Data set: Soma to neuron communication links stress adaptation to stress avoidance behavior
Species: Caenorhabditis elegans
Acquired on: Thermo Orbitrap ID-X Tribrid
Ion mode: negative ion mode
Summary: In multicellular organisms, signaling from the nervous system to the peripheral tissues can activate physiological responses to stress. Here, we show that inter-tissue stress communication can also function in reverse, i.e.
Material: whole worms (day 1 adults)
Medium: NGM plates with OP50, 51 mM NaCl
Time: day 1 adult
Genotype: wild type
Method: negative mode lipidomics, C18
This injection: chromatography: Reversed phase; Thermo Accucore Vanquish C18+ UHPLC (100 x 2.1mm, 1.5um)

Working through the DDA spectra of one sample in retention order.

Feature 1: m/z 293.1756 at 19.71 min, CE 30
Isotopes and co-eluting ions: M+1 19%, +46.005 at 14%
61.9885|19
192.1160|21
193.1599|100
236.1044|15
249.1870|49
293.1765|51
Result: Composition C17H25O4-; not identified further. (p = 0.99).
Assigned peaks: 192.1160 C12H16O2-•; 193.1599 C13H21O- (C4H4O3 lost); 249.1870 C16H25O2- (CO2 lost); 293.1765 C17H25O4- precursor

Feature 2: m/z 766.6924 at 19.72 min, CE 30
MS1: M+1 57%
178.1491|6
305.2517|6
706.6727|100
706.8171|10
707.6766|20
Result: Composition C47H92NO6-; not identified further. (p = 0.98).
Assigned peaks: 706.6727 C45H88NO4- (C2H4O2 lost)

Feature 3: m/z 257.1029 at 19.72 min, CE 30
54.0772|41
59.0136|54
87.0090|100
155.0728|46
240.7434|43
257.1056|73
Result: Composition C12H17O6-; not identified further. (p = 0.91).
Assigned peaks: 59.0136 C2H3O2- (C10H14O4 lost); 87.0090 C3H3O3- (C9H14O3 lost); 257.1056 C12H17O6- precursor
